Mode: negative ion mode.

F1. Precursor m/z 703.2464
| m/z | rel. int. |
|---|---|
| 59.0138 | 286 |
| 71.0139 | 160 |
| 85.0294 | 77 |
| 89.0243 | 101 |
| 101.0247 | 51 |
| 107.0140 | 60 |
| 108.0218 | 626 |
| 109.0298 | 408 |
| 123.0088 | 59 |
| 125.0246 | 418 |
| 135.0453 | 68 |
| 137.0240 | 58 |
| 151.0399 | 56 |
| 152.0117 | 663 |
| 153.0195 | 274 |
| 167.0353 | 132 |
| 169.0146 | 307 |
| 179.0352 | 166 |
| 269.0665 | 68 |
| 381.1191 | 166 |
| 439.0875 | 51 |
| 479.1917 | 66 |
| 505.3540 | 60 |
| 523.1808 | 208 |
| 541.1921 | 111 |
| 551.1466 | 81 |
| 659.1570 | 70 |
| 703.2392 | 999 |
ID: Unassigned. Collision energy 27.5.

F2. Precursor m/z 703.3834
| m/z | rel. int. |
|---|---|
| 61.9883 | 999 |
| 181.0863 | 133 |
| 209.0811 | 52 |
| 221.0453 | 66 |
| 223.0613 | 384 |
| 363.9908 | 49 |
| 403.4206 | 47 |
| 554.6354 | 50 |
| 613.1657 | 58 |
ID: No annotation. Collision energy 27.5.

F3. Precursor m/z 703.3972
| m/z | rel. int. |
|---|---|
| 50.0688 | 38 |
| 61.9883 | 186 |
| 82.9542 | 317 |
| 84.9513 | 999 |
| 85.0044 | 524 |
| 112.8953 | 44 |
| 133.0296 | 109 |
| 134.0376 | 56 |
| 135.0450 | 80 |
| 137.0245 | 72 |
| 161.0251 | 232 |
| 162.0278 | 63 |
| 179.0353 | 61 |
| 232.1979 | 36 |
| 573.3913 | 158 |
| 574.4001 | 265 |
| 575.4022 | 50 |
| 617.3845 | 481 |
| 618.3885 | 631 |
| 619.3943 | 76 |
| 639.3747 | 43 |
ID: Not annotated. Collision energy 27.5.

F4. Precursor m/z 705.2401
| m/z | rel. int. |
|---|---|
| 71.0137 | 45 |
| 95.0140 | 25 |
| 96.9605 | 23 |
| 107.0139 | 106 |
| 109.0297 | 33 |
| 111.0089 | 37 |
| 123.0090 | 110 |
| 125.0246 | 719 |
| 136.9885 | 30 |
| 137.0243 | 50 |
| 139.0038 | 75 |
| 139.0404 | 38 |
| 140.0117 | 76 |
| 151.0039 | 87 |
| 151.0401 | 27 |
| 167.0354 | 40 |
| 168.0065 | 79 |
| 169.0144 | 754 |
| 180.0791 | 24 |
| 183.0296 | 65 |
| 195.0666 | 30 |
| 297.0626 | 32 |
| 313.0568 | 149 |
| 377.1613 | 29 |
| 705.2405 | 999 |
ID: Likely formula C34H42O16 ([M-H]-, ion C34H41O16-). Estimated probability 0.97. Collision energy 27.5.
Peaks:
  m/z 705.2405 C34H41O16- precursor
  m/z 313.0568 C13H13O9-
  m/z 297.0626 C13H13O8-
  m/z 183.0296 C8H7O5-
  m/z 169.0144 C7H5O5-
  m/z 168.0065 C7H4O5-•
  m/z 167.0354 C8H7O4-
  m/z 140.0117 C6H4O4-•
  m/z 139.0404 C7H7O3-
  m/z 137.0243 C7H5O3-
  m/z 125.0246 C6H5O3-
  m/z 111.0089 C5H3O3-
  m/z 109.0297 C6H5O2-
  m/z 71.0137 C3H3O2-

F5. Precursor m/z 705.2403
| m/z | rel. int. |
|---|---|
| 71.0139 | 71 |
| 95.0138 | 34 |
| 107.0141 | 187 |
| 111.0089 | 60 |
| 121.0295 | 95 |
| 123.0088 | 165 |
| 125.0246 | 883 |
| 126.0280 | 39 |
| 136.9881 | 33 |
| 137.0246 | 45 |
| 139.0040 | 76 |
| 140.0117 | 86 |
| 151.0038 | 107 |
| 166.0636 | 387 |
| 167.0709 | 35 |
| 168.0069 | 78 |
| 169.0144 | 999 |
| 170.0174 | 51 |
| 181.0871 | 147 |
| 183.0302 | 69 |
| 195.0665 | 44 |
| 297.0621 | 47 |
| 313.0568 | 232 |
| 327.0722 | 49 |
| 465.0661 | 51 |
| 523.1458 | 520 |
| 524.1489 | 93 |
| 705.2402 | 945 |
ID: Likely formula C34H42O16 ([M-H]-, ion C34H41O16-). Estimated probability 0.94. Collision energy 27.5.
Peaks:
  m/z 705.2402 C34H41O16- precursor
  m/z 523.1458 C24H27O13-
  m/z 327.0722 C14H15O9-
  m/z 313.0568 C13H13O9-
  m/z 297.0621 C13H13O8-
  m/z 195.0665 C10H11O4-
  m/z 183.0302 C8H7O5-
  m/z 181.0871 C10H13O3-
  m/z 169.0144 C7H5O5-
  m/z 166.0636 C9H10O3-•
  m/z 137.0246 C7H5O3-
  m/z 125.0246 C6H5O3-
  m/z 121.0295 C7H5O2-
  m/z 111.0089 C5H3O3-
  m/z 71.0139 C3H3O2-

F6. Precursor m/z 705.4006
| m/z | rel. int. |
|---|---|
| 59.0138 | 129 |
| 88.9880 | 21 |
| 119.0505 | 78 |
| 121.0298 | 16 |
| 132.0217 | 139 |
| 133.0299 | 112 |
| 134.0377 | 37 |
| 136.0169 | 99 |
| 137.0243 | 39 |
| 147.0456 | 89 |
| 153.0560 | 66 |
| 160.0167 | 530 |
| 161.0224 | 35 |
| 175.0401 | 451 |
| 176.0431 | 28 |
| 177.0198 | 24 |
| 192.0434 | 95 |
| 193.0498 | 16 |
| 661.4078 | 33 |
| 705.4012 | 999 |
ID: Likely formula C42H58O9 ([M-H]-, ion C42H57O9-). Class: Prenol lipids. Estimated probability 0.97. Collision energy 27.5.
Peaks:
  m/z 705.4012 C42H57O9- precursor
  m/z 192.0434 C10H8O4-•
  m/z 177.0198 C9H5O4-
  m/z 175.0401 C10H7O3-
  m/z 153.0560 C8H9O3-
  m/z 147.0456 C9H7O2-
  m/z 137.0243 C7H5O3-
  m/z 136.0169 C7H4O3-•
  m/z 133.0299 C8H5O2-
  m/z 119.0505 C8H7O-
  m/z 59.0138 C2H3O2-

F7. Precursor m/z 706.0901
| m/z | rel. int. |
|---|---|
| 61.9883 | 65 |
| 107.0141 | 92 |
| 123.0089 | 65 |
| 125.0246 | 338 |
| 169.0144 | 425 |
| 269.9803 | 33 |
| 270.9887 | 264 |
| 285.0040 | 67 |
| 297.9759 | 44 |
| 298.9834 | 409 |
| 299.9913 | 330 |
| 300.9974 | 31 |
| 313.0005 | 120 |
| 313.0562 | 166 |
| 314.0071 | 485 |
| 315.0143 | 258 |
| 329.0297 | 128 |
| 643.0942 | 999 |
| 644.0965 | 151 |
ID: No confident match or formula. Collision energy 27.5.

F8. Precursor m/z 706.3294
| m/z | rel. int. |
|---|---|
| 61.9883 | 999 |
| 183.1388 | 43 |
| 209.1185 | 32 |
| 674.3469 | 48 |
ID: No confident match or formula. Collision energy 27.5.

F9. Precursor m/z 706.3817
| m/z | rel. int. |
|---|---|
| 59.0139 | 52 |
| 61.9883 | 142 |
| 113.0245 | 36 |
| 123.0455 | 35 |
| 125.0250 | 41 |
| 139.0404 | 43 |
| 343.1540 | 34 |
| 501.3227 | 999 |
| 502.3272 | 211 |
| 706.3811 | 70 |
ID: Unassigned. Collision energy 27.5.

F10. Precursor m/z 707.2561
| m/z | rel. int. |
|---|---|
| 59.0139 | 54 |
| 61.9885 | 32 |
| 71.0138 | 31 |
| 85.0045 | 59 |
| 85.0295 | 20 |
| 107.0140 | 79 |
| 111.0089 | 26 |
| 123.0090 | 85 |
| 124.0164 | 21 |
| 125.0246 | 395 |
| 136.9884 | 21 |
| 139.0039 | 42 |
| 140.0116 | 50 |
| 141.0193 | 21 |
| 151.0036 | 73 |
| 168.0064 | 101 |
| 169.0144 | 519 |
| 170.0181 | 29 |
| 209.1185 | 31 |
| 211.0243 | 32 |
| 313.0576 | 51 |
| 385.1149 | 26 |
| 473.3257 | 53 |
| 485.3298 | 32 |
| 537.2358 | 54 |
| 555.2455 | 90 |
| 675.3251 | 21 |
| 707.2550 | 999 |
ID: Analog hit: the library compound | CCCCC(OC1OC(COC(=O)c2cc(O)c(O)c(O)c2)C(OC(=O)c2cc(O)c(O)c(O)c2)C(O)C1O)C(C)CC(=O)O | [M-H]- | delta +68.0626 | +C5H8. That gives C34H44O16 ([M-H]-). Treat the relationship as a lead only. Collision energy 27.5.
Peaks:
  m/z 707.2550 C34H43O16- precursor
  m/z 555.2455 C27H39O12-
  m/z 537.2358 C27H37O11-
  m/z 313.0576 C13H13O9-
  m/z 211.0243 C9H7O6-
  m/z 169.0144 C7H5O5-
  m/z 168.0064 C7H4O5-•
  m/z 125.0246 C6H5O3-
  m/z 59.0139 C2H3O2-

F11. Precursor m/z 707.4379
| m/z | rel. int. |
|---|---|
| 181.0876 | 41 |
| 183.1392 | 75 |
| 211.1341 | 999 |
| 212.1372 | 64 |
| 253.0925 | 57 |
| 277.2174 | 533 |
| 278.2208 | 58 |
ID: No annotation. Collision energy 27.5.

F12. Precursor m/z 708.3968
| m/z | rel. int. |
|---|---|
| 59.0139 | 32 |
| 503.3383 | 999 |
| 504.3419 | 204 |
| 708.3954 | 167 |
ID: Unassigned. Collision energy 27.5.

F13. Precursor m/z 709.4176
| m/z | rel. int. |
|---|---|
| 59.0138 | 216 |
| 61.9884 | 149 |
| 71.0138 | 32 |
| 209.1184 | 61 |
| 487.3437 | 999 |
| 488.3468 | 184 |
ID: The ion is C38H61O12-. Class: Prenol lipids. Estimated probability 1.00. Collision energy 27.5.
Peaks:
  m/z 487.3437 C30H47O5-
  m/z 209.1184 C12H17O3-
  m/z 59.0138 C2H3O2-

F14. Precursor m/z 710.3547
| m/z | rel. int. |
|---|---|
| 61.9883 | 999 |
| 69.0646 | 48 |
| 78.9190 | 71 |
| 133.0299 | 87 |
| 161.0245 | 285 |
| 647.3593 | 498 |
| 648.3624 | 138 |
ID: Unknown. Collision energy 27.5.

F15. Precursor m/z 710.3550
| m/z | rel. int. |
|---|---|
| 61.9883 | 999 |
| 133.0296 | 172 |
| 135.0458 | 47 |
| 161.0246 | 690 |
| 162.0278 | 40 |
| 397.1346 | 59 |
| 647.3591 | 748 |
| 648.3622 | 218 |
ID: Not annotated. Collision energy 27.5.

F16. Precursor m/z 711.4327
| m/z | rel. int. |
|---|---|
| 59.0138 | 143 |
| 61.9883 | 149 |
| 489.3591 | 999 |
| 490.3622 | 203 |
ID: The ion is C38H63O12-. Class: Prenol lipids. Estimated probability 0.98. Collision energy 27.5.
Peaks:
  m/z 489.3591 C30H49O5-
  m/z 59.0138 C2H3O2-

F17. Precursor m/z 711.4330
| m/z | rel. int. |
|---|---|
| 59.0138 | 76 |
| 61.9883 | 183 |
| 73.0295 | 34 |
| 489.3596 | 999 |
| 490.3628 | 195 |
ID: The ion is C38H63O12-. Class: Prenol lipids. Estimated probability 0.98. Collision energy 27.5.
Peaks:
  m/z 489.3596 C30H49O5-
  m/z 59.0138 C2H3O2-

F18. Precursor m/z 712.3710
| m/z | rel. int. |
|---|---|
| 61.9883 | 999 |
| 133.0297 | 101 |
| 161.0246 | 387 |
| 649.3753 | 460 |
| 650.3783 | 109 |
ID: Unknown. Collision energy 27.5.

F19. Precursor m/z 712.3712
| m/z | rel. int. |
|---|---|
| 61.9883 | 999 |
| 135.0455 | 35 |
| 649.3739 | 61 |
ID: Unknown. Collision energy 27.5.

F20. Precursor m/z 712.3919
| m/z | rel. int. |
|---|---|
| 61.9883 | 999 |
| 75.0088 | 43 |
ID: Unknown. Collision energy 27.5.

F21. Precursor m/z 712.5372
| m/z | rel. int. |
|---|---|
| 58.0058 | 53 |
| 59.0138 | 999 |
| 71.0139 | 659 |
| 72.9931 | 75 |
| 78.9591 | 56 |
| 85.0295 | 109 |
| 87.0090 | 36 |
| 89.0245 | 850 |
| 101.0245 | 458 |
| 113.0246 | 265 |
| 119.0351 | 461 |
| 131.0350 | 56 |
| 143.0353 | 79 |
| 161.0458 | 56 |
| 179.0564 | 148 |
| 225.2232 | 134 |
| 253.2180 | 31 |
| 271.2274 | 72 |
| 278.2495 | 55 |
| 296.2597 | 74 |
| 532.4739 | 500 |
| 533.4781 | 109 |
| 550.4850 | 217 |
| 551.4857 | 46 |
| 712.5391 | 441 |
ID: The ion is C40H74NO9-. Estimated probability 0.93. Collision energy 27.5.
Peaks:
  m/z 712.5391 C40H74NO9- precursor
  m/z 550.4850 C34H64NO4-
  m/z 532.4739 C34H62NO3-
  m/z 296.2597 C18H34NO2-
  m/z 278.2495 C18H32NO-
  m/z 271.2274 C16H31O3-
  m/z 225.2232 C15H29O-
  m/z 179.0564 C6H11O6-
  m/z 161.0458 C6H9O5-
  m/z 143.0353 C6H7O4-
  m/z 131.0350 C5H7O4-
  m/z 119.0351 C4H7O4-
  m/z 113.0246 C5H5O3-
  m/z 101.0245 C4H5O3-
  m/z 89.0245 C3H5O3-
  m/z 85.0295 C4H5O2-
  m/z 72.9931 C2HO3-
  m/z 71.0139 C3H3O2-
  m/z 59.0138 C2H3O2-

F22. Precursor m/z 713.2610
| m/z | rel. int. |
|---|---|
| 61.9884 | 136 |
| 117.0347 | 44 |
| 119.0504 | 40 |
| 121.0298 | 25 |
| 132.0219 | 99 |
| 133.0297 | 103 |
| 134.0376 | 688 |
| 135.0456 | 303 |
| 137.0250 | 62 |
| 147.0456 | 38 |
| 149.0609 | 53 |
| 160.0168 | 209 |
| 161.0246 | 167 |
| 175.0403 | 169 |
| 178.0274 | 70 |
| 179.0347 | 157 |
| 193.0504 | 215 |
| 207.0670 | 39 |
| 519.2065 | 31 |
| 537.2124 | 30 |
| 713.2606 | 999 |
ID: The ion is C40H41O12-. Estimated probability 1.00. Collision energy 27.5.
Peaks:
  m/z 713.2606 C40H41O12- precursor
  m/z 537.2124 C30H33O9-
  m/z 207.0670 C11H11O4-
  m/z 193.0504 C10H9O4-
  m/z 179.0347 C9H7O4-
  m/z 178.0274 C9H6O4-•
  m/z 175.0403 C10H7O3-
  m/z 161.0246 C9H5O3-
  m/z 149.0609 C9H9O2-
  m/z 147.0456 C9H7O2-
  m/z 137.0250 C7H5O3-
  m/z 135.0456 C8H7O2-
  m/z 134.0376 C8H6O2-•
  m/z 133.0297 C8H5O2-
  m/z 119.0504 C8H7O-
  m/z 117.0347 C8H5O-

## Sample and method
Study organism: Callistemon rigidus
Acquired on: Q Exactive
Project: Reference metabolome of Callistemon rigidus, several tissues, redundant spectra removed
